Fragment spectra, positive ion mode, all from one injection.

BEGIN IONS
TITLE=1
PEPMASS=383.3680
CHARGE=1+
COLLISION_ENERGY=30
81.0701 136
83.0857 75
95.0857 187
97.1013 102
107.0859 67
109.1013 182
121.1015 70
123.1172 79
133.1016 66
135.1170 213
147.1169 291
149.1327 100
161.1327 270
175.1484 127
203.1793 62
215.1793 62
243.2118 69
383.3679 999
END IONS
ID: The ion is C28H47+. Estimated probability 1.00. It comes off at 10.6 min.
Annotated peaks: 81.0701 = C6H9+; 83.0857 = C6H11+; 95.0857 = C7H11+; 97.1013 = C7H13+; 107.0859 = C8H11+; 109.1013 = C8H13+; 121.1015 = C9H13+; 123.1172 = C9H15+; 133.1016 = C10H13+; 135.1170 = C10H15+; 147.1169 = C11H15+; 149.1327 = C11H17+; 161.1327 = C12H17+; 175.1484 = C13H19+; 203.1793 = C15H23+ loss of C13H24; 215.1793 = C16H23+ loss of C12H24; 243.2118 = C18H27+ loss of C10H20; 383.3679 = precursor

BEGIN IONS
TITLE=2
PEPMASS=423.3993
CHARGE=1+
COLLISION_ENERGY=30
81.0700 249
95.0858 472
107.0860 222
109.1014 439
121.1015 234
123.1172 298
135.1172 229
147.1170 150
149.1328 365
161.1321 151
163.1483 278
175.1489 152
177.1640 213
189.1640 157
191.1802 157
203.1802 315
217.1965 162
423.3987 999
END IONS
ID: Ion formula probably C31H51+. Estimated probability 0.81. It comes off at 10.6 min.
Annotated peaks: 81.0700 = C6H9+; 95.0858 = C7H11+; 107.0860 = C8H11+; 109.1014 = C8H13+; 121.1015 = C9H13+; 123.1172 = C9H15+; 135.1172 = C10H15+; 147.1170 = C11H15+; 149.1328 = C11H17+; 161.1321 = C12H17+; 163.1483 = C12H19+; 175.1489 = C13H19+; 177.1640 = C13H21+; 189.1640 = C14H21+; 191.1802 = C14H23+; 203.1802 = C15H23+; 423.3987 = precursor

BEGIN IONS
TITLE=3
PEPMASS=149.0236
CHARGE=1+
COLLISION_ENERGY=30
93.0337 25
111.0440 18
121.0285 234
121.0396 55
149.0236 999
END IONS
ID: The ion is C8H5O3+. Estimated probability 1.00. It comes off at 10.6 min.
Annotated peaks: 93.0337 = C6H5O+ loss of C2O2; 121.0285 = C7H5O2+ loss of CO; 149.0236 = precursor

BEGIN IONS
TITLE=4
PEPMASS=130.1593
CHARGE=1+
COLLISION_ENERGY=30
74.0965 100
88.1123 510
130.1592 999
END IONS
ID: The ion is C8H20N+. Estimated probability 1.00. It comes off at 10.6 min.
Annotated peaks: 74.0965 = C4H12N+ loss of C4H8; 88.1123 = C5H14N+ loss of C3H6; 130.1592 = precursor

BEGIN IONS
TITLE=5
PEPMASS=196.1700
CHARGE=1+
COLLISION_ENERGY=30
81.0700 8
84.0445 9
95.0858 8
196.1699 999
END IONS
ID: The ion is C12H22NO+. Estimated probability 1.00. It comes off at 10.6 min.
Annotated peaks: 81.0700 = C6H9+ loss of C6H13NO; 84.0445 = C4H6NO+ loss of C8H16; 95.0858 = C7H11+ loss of C5H11NO; 196.1699 = precursor

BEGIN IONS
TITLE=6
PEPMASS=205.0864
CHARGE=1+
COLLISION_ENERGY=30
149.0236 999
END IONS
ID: The ion is C12H13O3+. Estimated probability 0.96. It comes off at 10.6 min.
Annotated peaks: 149.0236 = C8H5O3+ loss of C4H8

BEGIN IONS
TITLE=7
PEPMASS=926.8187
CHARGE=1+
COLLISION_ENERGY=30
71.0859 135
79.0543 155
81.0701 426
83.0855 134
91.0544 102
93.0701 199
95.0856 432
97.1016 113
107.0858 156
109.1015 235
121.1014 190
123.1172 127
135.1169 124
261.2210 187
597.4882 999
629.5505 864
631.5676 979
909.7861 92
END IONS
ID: Level 3: TG 56:5 | C59H104O6 | [M+NH4]+. It comes off at 10.6 min.
Annotated peaks: 71.0859 = C5H11+; 79.0543 = C6H7+; 81.0701 = C6H9+; 83.0855 = C6H11+; 91.0544 = C7H7+; 93.0701 = C7H9+; 95.0856 = C7H11+; 97.1016 = C7H13+; 107.0858 = C8H11+; 109.1015 = C8H13+; 121.1014 = C9H13+; 123.1172 = C9H15+; 135.1169 = C10H15+; 261.2210 = C18H29O+; 597.4882 = C39H65O4+; 629.5505 = C41H73O4+; 631.5676 = C41H75O4+

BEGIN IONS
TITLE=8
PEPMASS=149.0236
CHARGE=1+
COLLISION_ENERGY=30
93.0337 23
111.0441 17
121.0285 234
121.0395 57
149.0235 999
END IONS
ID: The ion is C8H5O3+. Estimated probability 1.00. It comes off at 10.7 min.
Annotated peaks: 93.0337 = C6H5O+ loss of C2O2; 121.0285 = C7H5O2+ loss of CO; 149.0235 = precursor

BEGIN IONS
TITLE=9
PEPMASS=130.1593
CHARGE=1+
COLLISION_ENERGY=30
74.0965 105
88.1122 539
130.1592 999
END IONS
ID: The ion is C8H20N+. Estimated probability 1.00. It comes off at 10.7 min.
Annotated peaks: 74.0965 = C4H12N+ loss of C4H8; 88.1122 = C5H14N+ loss of C3H6; 130.1592 = precursor

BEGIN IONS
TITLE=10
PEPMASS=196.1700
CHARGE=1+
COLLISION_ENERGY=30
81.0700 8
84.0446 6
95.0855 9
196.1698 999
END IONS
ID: The ion is C12H22NO+. Estimated probability 1.00. It comes off at 10.7 min.
Annotated peaks: 81.0700 = C6H9+ loss of C6H13NO; 84.0446 = C4H6NO+ loss of C8H16; 95.0855 = C7H11+ loss of C5H11NO; 196.1698 = precursor

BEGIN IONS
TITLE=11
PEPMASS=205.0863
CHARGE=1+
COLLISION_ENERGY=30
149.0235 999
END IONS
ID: The ion is C12H13O3+. Estimated probability 0.97. It comes off at 10.7 min.
Annotated peaks: 149.0235 = C8H5O3+ loss of C4H8

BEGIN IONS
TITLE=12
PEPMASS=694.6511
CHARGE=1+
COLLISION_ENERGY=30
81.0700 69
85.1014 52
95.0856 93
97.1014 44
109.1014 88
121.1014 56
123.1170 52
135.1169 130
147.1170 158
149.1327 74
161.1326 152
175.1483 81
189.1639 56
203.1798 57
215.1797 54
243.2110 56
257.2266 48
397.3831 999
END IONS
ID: SE 29:1/18:2, CCCCCC=CCC=CCCCCCCCC(=O)OC1CCC2(C)C(=CCC3C2CCC2(C)C(C(C)CCC(CC)C(C)C)CCC32)C1 or a close isomer (C47H80O2, [M+NH4]+). Class: Steroids and steroid derivatives. Estimated probability 0.91. It comes off at 10.7 min.
Structure candidates for C47H80O2 [M+NH4]+, most likely first: SE 29:1/18:2, CCCCCC=CCC=CCCCCCCCC(=O)OC1CCC2(C)C(=CCC3C2CCC2(C)C(C(C)CCC(CC)C(C)C)CCC32)C1: 49%; other: 51%
Annotated peaks: 81.0700 = C6H9+; 85.1014 = C6H13+; 95.0856 = C7H11+; 97.1014 = C7H13+; 109.1014 = C8H13+; 121.1014 = C9H13+; 123.1170 = C9H15+; 135.1169 = C10H15+; 147.1170 = C11H15+; 149.1327 = C11H17+; 161.1326 = C12H17+; 175.1483 = C13H19+; 189.1639 = C14H21+; 203.1798 = C15H23+; 215.1797 = C16H23+; 243.2110 = C18H27+; 257.2266 = C19H29+; 397.3831 = C29H49+

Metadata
Sample origin: Arabidopsis thaliana
Instrument: Thermo Q Exactive HF hybrid Orbitrap
Sample: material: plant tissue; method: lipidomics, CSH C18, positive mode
Study: Arabidopsis Nit1 knockout metabolomics
Repository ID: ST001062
